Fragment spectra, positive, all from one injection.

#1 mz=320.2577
62.060 | 1.000 (C2H8NO+); 119.085 | 0.072 (C9H11+); 121.101 | 0.081 (C9H13+); 130.086 | 0.065 (C6H12NO2+); 175.148 | 0.164 (C13H19+)
217.194 | 0.203 (C16H25+); 231.211 | 0.064 (C17H27+ (loss of C3H7NO2)); 241.195 | 0.095 (C18H25+ (loss of C2H9NO2)); 259.205 | 0.280 (C18H27O+ (loss of C2H7NO)); 320.258 | 0.587 (C20H34NO2+ precursor)
What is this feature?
Fragments are those of a N-acylethanolamine. Mass fits NAE 18:4, C20H33NO2, as [M+H]+. tR 13.9 min.

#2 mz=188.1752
58.066 | 0.087 (C3H8N+); 72.081 | 1.000 (C4H10N+ (*CCCCN)); 100.076 | 0.680 (C5H10NO+ (*CCCNC(C)=O)); 114.091 | 0.216 (C6H12NO+ (loss of C3H10N2)); 117.102 | 0.093 (C5H13N2O+ (*NCCCNC(C)=O))
171.149 | 0.495 (C9H19N2O+ (loss of NH3)); 179.110 | 0.074; 179.134 | 0.064; 179.157 | 0.068; 188.175 | 0.435 (C9H22N3O+ precursor)
What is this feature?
[M+H]+, C9H21N3O, CC(=O)NCCCNCCCCN, N1-Acetylspermidine [level 2]. Compound class: Organic acids and derivatives / Carboximidic acids and derivatives. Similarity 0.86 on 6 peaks. tR 14.1 min.

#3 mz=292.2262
62.060 | 1.000 (C2H8NO+); 67.055 | 0.082 (C5H7+); 93.070 | 0.096 (C7H9+); 95.085 | 0.079 (C7H11+); 133.101 | 0.114 (C10H13+)
147.116 | 0.140 (C11H15+); 189.163 | 0.210 (C14H21+); 213.163 | 0.126 (C16H21+ (loss of C2H9NO2)); 231.174 | 0.166 (C16H23O+ (loss of C2H7NO)); 292.226 | 0.320 (C18H30NO2+ precursor)
What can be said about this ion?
Lipid: NAE 16:4 (C18H29NO2, [M+H]+). tR 14.1 min.

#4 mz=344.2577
62.061 | 1.000 (C2H8NO+); 93.070 | 0.082 (C7H9+); 121.101 | 0.070 (C9H13+); 131.085 | 0.062 (C10H11+); 179.120 | 0.078
179.146 | 0.072; 241.194 | 0.102 (C18H25+); 265.194 | 0.065 (C20H25+ (loss of C2H9NO2)); 283.205 | 0.113 (C20H27O+ (loss of C2H7NO)); 344.257 | 0.453 (C22H34NO2+ precursor)
Which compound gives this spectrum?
Level 3: NAE 20:6 | C22H33NO2 | [M+H]+. tR 13.6 min.

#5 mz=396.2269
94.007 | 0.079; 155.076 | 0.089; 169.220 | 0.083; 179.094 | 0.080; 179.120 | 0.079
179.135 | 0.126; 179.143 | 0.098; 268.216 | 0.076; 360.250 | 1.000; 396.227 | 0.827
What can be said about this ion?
No confident match or formula. tR 13.9 min.

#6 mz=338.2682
62.061 | 1.000 (C2H8NO+); 67.055 | 0.120 (C5H7+); 81.070 | 0.176 (C6H9+); 95.086 | 0.093 (C7H11+); 179.105 | 0.093
179.141 | 0.186; 217.195 | 0.204 (C16H25+); 223.081 | 0.280; 320.257 | 0.375 (C20H34NO2+ (loss of H2O)); 338.268 | 0.237 (C20H36NO3+ precursor)
Best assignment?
Ion C20H36NO3+, likely [M+H]+ of C20H35NO3; structure open. Estimated probability 0.95. tR 14.0 min.

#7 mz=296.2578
62.060 | 0.510 (C2H8NO+); 86.060 | 0.459 (C4H8NO+); 95.085 | 0.086 (C7H11+); 98.060 | 0.068 (C5H8NO+); 179.111 | 0.079
179.138 | 0.068; 179.146 | 0.109; 179.844 | 0.073; 278.247 | 0.355 (C18H32NO+ (loss of H2O)); 296.258 | 1.000 (C18H34NO2+ precursor)
Best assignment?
[M+H]+ of NAE 16:2, C18H33NO2 (rule-based lipid annotation). tR 13.7 min.

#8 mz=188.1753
58.066 | 0.074 (C3H8N+); 72.081 | 1.000 (C4H10N+ (*CCCCN)); 100.076 | 0.744 (C5H10NO+ (*CCCNC(C)=O)); 112.112 | 0.081 (C7H14N+ (loss of C2H8N2O)); 114.091 | 0.203 (C6H12NO+ (loss of C3H10N2))
117.102 | 0.093 (C5H13N2O+ (*NCCCNC(C)=O)); 171.149 | 0.649 (C9H19N2O+ (loss of NH3)); 179.142 | 0.081; 179.151 | 0.080; 188.175 | 0.499 (C9H22N3O+ precursor)
Best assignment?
Putatively N1-Acetylspermidine (C9H21N3O, [M+H]+): CC(=O)NCCCNCCCCN. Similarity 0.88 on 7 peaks. tR 13.8 min.

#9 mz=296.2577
62.060 | 0.249 (C2H8NO+); 86.060 | 0.780 (C4H8NO+); 95.086 | 0.077 (C7H11+); 98.060 | 0.131 (C5H8NO+); 179.094 | 0.079
179.134 | 0.114; 179.143 | 0.111 (C12H19O+); 179.840 | 0.094; 278.247 | 0.458 (C18H32NO+ (loss of H2O)); 296.258 | 1.000 (C18H34NO2+ precursor)
What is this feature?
Ion formula C18H34NO2+; adduct and structure open. Estimated probability 0.98. tR 13.6 min.

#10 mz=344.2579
62.060 | 1.000 (C2H8NO+); 135.083 | 0.063; 179.088 | 0.071; 179.128 | 0.079; 179.151 | 0.081
179.161 | 0.077; 179.171 | 0.078; 283.205 | 0.117 (C20H27O+ (loss of C2H7NO)); 304.051 | 0.104; 344.257 | 0.462 (C22H34NO2+ precursor)
Which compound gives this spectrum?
Fragments are those of a N-acylethanolamine. Mass fits NAE 20:6, C22H33NO2, as [M+H]+. tR 13.8 min.

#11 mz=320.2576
62.060 | 1.000 (C2H8NO+); 163.148 | 0.077 (C12H19+); 175.148 | 0.166 (C13H19+); 179.106 | 0.087 (C11H15O2+); 179.120 | 0.063
179.144 | 0.094; 217.194 | 0.181 (C16H25+); 241.195 | 0.062 (C18H25+ (loss of C2H9NO2)); 259.205 | 0.238 (C18H27O+ (loss of C2H7NO)); 320.258 | 0.714 (C20H34NO2+ precursor)
Annotation?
Fragments are those of a N-acylethanolamine. Mass fits NAE 18:4, C20H33NO2, as [M+H]+. Possibly an in-source product of scan 6. tR 14.0 min.

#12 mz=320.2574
62.060 | 1.000 (C2H8NO+); 119.085 | 0.063 (C9H11+); 121.101 | 0.056 (C9H13+); 130.086 | 0.053 (C6H12NO2+); 161.132 | 0.065 (C12H17+)
175.148 | 0.204 (C13H19+); 217.195 | 0.129 (C16H25+); 241.194 | 0.121 (C18H25+ (loss of C2H9NO2)); 259.205 | 0.298 (C18H27O+ (loss of C2H7NO)); 320.258 | 0.584 (C20H34NO2+ precursor)
Best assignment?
Level 3: NAE 18:4 | C20H33NO2 | [M+H]+. tR 13.5 min.

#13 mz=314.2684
62.060 | 1.000 (C2H8NO+); 67.054 | 0.062 (C5H7+); 81.070 | 0.075 (C6H9+); 135.085 | 0.060; 146.119 | 0.055
155.072 | 0.058; 159.936 | 0.050; 217.195 | 0.057 (C16H25+ (loss of C2H11NO3)); 296.258 | 0.439 (C18H34NO2+ (loss of H2O)); 314.268 | 0.105 (C18H36NO3+ precursor)
Best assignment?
Ion C18H36NO3+, likely [M+H]+ of C18H35NO3; structure open. Estimated probability 0.96. tR 13.9 min.

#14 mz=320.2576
62.060 | 1.000 (C2H8NO+); 121.101 | 0.062 (C9H13+); 161.132 | 0.072 (C12H17+); 163.148 | 0.057 (C12H19+); 175.148 | 0.167 (C13H19+)
217.195 | 0.131 (C16H25+); 241.194 | 0.120 (C18H25+ (loss of C2H9NO2)); 259.205 | 0.262 (C18H27O+ (loss of C2H7NO)); 304.046 | 0.091; 320.258 | 0.587 (C20H34NO2+ precursor)
What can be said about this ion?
Level 3: NAE 18:4 | C20H33NO2 | [M+H]+. tR 13.6 min.

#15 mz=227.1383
68.050 | 0.525 (C4H6N+); 69.070 | 0.077 (C5H9+); 70.065 | 0.111 (C4H8N+); 86.096 | 0.328 (C5H12N+); 95.085 | 0.060 (C7H11+)
109.101 | 0.057 (C8H13+); 113.071 | 0.509 (C5H9N2O+); 153.138 | 0.135 (C9H17N2+ (loss of C2H2O3)); 181.133 | 1.000 (C10H17N2O+ (loss of CH2O2)); 227.138 | 0.132 (C11H19N2O3+ precursor)
What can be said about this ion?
Ion C11H19N2O3+, likely [M+H]+ of C11H18N2O3; structure open. Estimated probability 0.96. tR 13.6 min.

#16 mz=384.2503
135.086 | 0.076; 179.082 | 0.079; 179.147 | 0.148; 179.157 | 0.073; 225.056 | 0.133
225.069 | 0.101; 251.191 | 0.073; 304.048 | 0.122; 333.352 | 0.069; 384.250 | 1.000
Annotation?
No annotation. tR 13.7 min.

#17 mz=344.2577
62.060 | 1.000 (C2H8NO+); 155.069 | 0.066; 179.140 | 0.073; 179.149 | 0.094; 224.974 | 0.103
224.986 | 0.067; 241.195 | 0.072 (C18H25+); 283.205 | 0.075 (C20H27O+ (loss of C2H7NO)); 304.044 | 0.080; 344.258 | 0.389 (C22H34NO2+ precursor)
Annotation?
N-acylethanolamine; NAE 20:6; C22H33NO2; [M+H]+. tR 13.7 min.

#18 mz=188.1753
58.066 | 0.134 (C3H8N+); 62.060 | 1.000 (C2H8NO+); 72.081 | 0.804 (C4H10N+); 81.070 | 0.562 (C6H9+); 99.080 | 0.073 (C6H11O+ (loss of C3H11N3))
100.076 | 0.520 (C5H10NO+ (loss of C4H12N2)); 114.091 | 0.211 (C6H12NO+ (loss of C3H10N2)); 171.101 | 0.122; 171.149 | 0.423 (C9H19N2O+ (loss of NH3)); 188.176 | 0.485 (C9H22N3O+ precursor)
What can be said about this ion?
Ion C9H22N3O+, likely [M+H]+ of C9H21N3O; structure open. Estimated probability 0.98. tR 13.9 min.
Chance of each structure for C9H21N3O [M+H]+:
  N1-Acetylspermidine, CC(=O)NCCCNCCCCN, p=11%
  5-amino-N-(4-aminobutyl)pentanamide, NCCCCNC(=O)CCCCN, p=11%
  something else, p=78%

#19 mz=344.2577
62.060 | 1.000 (C2H8NO+); 79.054 | 0.051 (C6H7+); 93.070 | 0.062 (C7H9+); 121.101 | 0.057 (C9H13+); 131.085 | 0.047 (C10H11+)
185.132 | 0.045 (C14H17+); 241.195 | 0.088 (C18H25+); 265.194 | 0.067 (C20H25+ (loss of C2H9NO2)); 283.205 | 0.153 (C20H27O+ (loss of C2H7NO)); 344.258 | 0.458 (C22H34NO2+ precursor)
What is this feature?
N-acylethanolamine; NAE 20:6; C22H33NO2; [M+H]+. tR 13.6 min.

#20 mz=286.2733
56.050 | 0.127 (C3H6N+); 57.070 | 0.040 (C4H9+); 69.070 | 0.078 (C5H9+); 81.070 | 0.067 (C6H9+); 83.086 | 0.061 (C6H11+)
97.101 | 0.044 (C7H13+); 179.145 | 0.043; 179.154 | 0.043; 238.252 | 0.150 (C16H32N+ (loss of CH4O2)); 268.263 | 1.000 (C17H34NO+ (loss of H2O))
Annotation?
Ion C17H36NO2+, likely [M+H]+ of C17H35NO2; structure open. Likely class: Organooxygen compounds. Estimated probability 0.93. tR 14.1 min.

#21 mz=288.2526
59.914 | 0.022; 70.065 | 0.086 (C4H8N+); 75.107 | 0.024; 75.110 | 0.023; 88.076 | 0.618 (C4H10NO+)
93.947 | 0.038; 106.086 | 1.000 (C4H12NO2+); 179.852 | 0.031; 227.201 | 0.140 (C14H27O2+ (loss of C2H7NO)); 288.253 | 0.163 (C16H34NO3+ precursor)
Annotation?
[M+H]+ of C16H33NO3: Lauryl diethanolamide, CCCCCCCCCCCC(=O)N(CCO)CCO, or an isomer much like it. Likely class: Fatty Acyls. Estimated probability 0.99. tR 13.9 min.
Chance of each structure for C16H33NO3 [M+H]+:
  Lauryl diethanolamide, CCCCCCCCCCCC(=O)N(CCO)CCO, p=16%
  something else, p=84%

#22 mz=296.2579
62.060 | 0.142 (C2H8NO+); 86.060 | 0.557 (C4H8NO+); 94.015 | 0.063; 98.060 | 0.092 (C5H8NO+); 179.105 | 0.069
179.143 | 0.083 (C12H19O+); 179.152 | 0.114; 226.785 | 0.105; 278.247 | 0.452 (C18H32NO+ (loss of H2O)); 296.258 | 1.000 (C18H34NO2+ precursor)
Identity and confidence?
Ion formula C18H34NO2+; adduct and structure open. Estimated probability 0.98. tR 13.7 min.

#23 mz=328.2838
62.060 | 0.152 (C2H8NO+); 67.054 | 0.055 (C5H7+); 95.086 | 0.093 (C7H11+); 155.070 | 0.066 (C8H11O3+); 211.190 | 0.066
254.248 | 0.441 (C16H32NO+ (loss of C3H6O2)); 262.892 | 0.063; 266.843 | 0.058; 268.263 | 0.461 (C17H34NO+ (loss of C2H4O2)); 328.284 | 1.000 (C19H38NO3+ precursor)
What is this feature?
Ion formula C19H38NO3+; adduct and structure open. Estimated probability 0.96. tR 14.0 min.

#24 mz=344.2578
62.060 | 1.000 (C2H8NO+); 75.986 | 0.070; 168.928 | 0.072; 179.124 | 0.084; 179.149 | 0.071
179.847 | 0.078; 283.205 | 0.073 (C20H27O+ (loss of C2H7NO)); 304.038 | 0.112; 304.055 | 0.076; 344.258 | 0.369 (C22H34NO2+ precursor)
What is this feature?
N-acylethanolamine; NAE 20:6; C22H33NO2; [M+H]+. tR 13.9 min.

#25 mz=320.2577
62.060 | 1.000 (C2H8NO+); 81.070 | 0.065 (C6H9+); 121.101 | 0.065 (C9H13+); 133.101 | 0.068 (C10H13+); 161.132 | 0.082 (C12H17+)
175.148 | 0.156 (C13H19+); 217.194 | 0.165 (C16H25+); 241.194 | 0.155 (C18H25+ (loss of C2H9NO2)); 259.205 | 0.298 (C18H27O+ (loss of C2H7NO)); 320.258 | 0.745 (C20H34NO2+ precursor)
Which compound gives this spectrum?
NAE 18:4, C20H33NO2, [M+H]+; N-acylethanolamine by its class-specific fragments. tR 13.7 min.

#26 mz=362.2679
62.061 | 1.000 (C2H8NO+); 69.070 | 0.066 (C5H9+); 83.086 | 0.091 (C6H11+); 93.070 | 0.073 (C7H9+); 97.065 | 0.068 (C6H9O+)
131.085 | 0.069 (C10H11+); 147.117 | 0.056 (C11H15+); 224.775 | 0.058; 344.258 | 0.331 (C22H34NO2+ (loss of H2O)); 362.268 | 0.379 (C22H36NO3+ precursor)
What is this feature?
Ion formula C22H36NO3+; adduct and structure open. Estimated probability 1.00. tR 14.1 min.

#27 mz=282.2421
62.060 | 1.000 (C2H8NO+); 81.070 | 0.096 (C6H9+); 84.081 | 0.096 (C5H10N+); 86.060 | 0.101 (C4H8NO+); 95.085 | 0.124 (C7H11+)
179.103 | 0.109; 179.143 | 0.104 (C12H19O+); 179.152 | 0.072; 211.063 | 0.075; 282.242 | 0.667 (C17H32NO2+ precursor)
Annotation?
Fragments are those of a N-acylethanolamine. Mass fits NAE 15:2, C17H31NO2, as [M+H]+. tR 14.1 min.

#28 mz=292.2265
62.060 | 1.000 (C2H8NO+); 91.054 | 0.072 (C7H7+); 93.070 | 0.087 (C7H9+); 107.085 | 0.067 (C8H11+); 121.101 | 0.080 (C9H13+)
133.101 | 0.128 (C10H13+); 147.116 | 0.166 (C11H15+); 189.164 | 0.101 (C14H21+); 231.174 | 0.157 (C16H23O+ (loss of C2H7NO)); 292.227 | 0.227 (C18H30NO2+ precursor)
Identity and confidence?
Fragments are those of a N-acylethanolamine. Mass fits NAE 16:4, C18H29NO2, as [M+H]+. tR 13.9 min.

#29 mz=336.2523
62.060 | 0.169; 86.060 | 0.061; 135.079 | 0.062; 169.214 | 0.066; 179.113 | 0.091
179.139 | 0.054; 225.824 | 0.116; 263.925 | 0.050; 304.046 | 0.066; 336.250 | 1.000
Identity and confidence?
No confident match or formula. tR 13.8 min.

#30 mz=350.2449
62.061 | 1.000 (C2H8NO+); 102.055 | 0.062; 135.081 | 0.064; 179.110 | 0.072; 179.125 | 0.074
179.151 | 0.063; 224.842 | 0.066; 224.853 | 0.099; 296.258 | 0.385; 304.052 | 0.101
Best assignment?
Ion formula C17H37NO4P+; adduct and structure open. Another ion of the same compound would help confirm this. Estimated probability 0.91. tR 13.7 min.

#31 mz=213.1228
68.050 | 0.576 (C4H6N+); 70.065 | 0.091 (C4H8N+); 72.081 | 0.383 (C4H10N+); 100.075 | 0.073 (C5H10NO+); 114.055 | 0.028
118.086 | 0.040 (C5H12NO2+ (loss of C5H5NO)); 139.123 | 0.231 (C8H15N2+ (loss of C2H2O3)); 167.118 | 1.000 (C9H15N2O+ (loss of CH2O2)); 179.114 | 0.028; 213.123 | 0.096 (C10H17N2O3+ precursor)
Identity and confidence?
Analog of Pyroglutamylvaline (CC(C)C(NC(=O)C1CCC(=O)N1)C(=O)O); mass difference -15.9949, -O. Ion C10H17N2O3+, neutral C10H16N2O3. Reads as one oxygen fewer (a deoxy form). The link is tentative. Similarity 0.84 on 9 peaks. tR 13.6 min.

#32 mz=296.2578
62.061 | 1.000 (C2H8NO+); 67.055 | 0.050 (C5H7+); 81.070 | 0.068 (C6H9+); 86.060 | 0.148 (C4H8NO+); 95.086 | 0.095 (C7H11+)
109.101 | 0.056 (C8H13+); 179.110 | 0.053; 225.898 | 0.062; 278.247 | 0.183 (C18H32NO+ (loss of H2O)); 296.258 | 0.502 (C18H34NO2+ precursor)
Which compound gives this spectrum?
Fragments are those of a N-acylethanolamine. Mass fits NAE 16:2, C18H33NO2, as [M+H]+. tR 13.9 min.

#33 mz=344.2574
62.060 | 1.000 (C2H8NO+); 79.054 | 0.060 (C6H7+); 93.070 | 0.082 (C7H9+); 95.085 | 0.063 (C7H11+); 121.101 | 0.094 (C9H13+)
210.148 | 0.057 (C12H20NO2+); 241.194 | 0.096 (C18H25+); 265.194 | 0.079 (C20H25+ (loss of C2H9NO2)); 283.205 | 0.144 (C20H27O+ (loss of C2H7NO)); 344.257 | 0.408 (C22H34NO2+ precursor)
What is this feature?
Level 3: NAE 20:6 | C22H33NO2 | [M+H]+. tR 13.5 min.

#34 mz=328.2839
62.060 | 0.104 (C2H8NO+); 67.055 | 0.063 (C5H7+); 93.923 | 0.061; 179.129 | 0.080; 179.152 | 0.073
226.098 | 0.082; 254.247 | 0.901 (C16H32NO+ (loss of C3H6O2)); 268.263 | 0.059 (C17H34NO+ (loss of C2H4O2)); 304.046 | 0.057; 328.284 | 1.000 (C19H38NO3+ precursor)
Best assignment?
Ion formula C19H38NO3+; adduct and structure open. Estimated probability 0.96. tR 14.0 min.

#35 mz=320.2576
62.061 | 1.000 (C2H8NO+); 119.085 | 0.058 (C9H11+); 121.101 | 0.047 (C9H13+); 133.101 | 0.062 (C10H13+); 161.132 | 0.067 (C12H17+)
175.148 | 0.162 (C13H19+); 217.195 | 0.192 (C16H25+); 241.195 | 0.120 (C18H25+ (loss of C2H9NO2)); 259.205 | 0.310 (C18H27O+ (loss of C2H7NO)); 320.258 | 0.645 (C20H34NO2+ precursor)
Best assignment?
Fragments are those of a N-acylethanolamine. Mass fits NAE 18:4, C20H33NO2, as [M+H]+. tR 14.0 min.

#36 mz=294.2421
62.060 | 1.000 (C2H8NO+); 67.055 | 0.077 (C5H7+); 81.070 | 0.057 (C6H9+); 93.070 | 0.074 (C7H9+); 95.085 | 0.054 (C7H11+)
149.132 | 0.106 (C11H17+); 215.179 | 0.085 (C16H23+ (loss of C2H9NO2)); 223.149 | 0.112; 233.190 | 0.113 (C16H25O+ (loss of C2H7NO)); 294.242 | 0.245 (C18H32NO2+ precursor)
What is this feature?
N-acylethanolamine; NAE 16:3; C18H31NO2; [M+H]+. tR 14.1 min.

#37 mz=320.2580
62.061 | 1.000 (C2H8NO+); 175.148 | 0.152 (C13H19+); 179.115 | 0.107; 179.131 | 0.115; 179.140 | 0.106
217.194 | 0.202 (C16H25+); 226.014 | 0.114; 259.205 | 0.188 (C18H27O+ (loss of C2H7NO)); 304.052 | 0.115; 320.257 | 0.753 (C20H34NO2+ precursor)
Best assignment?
N-acylethanolamine; NAE 18:4; C20H33NO2; [M+H]+. tR 13.7 min.

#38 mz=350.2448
62.061 | 1.000 (C2H8NO+); 95.086 | 0.035; 179.155 | 0.033; 225.836 | 0.044; 225.847 | 0.038
296.258 | 0.430; 297.242 | 0.034; 304.054 | 0.040; 332.234 | 0.066 (C17H35NO3P+ (loss of H2O)); 350.247 | 0.104 (C17H37NO4P+ precursor)
What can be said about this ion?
Ion formula C17H37NO4P+; adduct and structure open. Another ion of the same compound would help confirm this. Estimated probability 0.91. tR 13.8 min.

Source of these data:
Run details: run type: pooled QC; method: positive ionization, MS/MS, C18 HPLC-HRMS
Title: Comparative metabolomics with Metaboseek reveals functions of peroxisomal alpha-oxidation in C. elegans
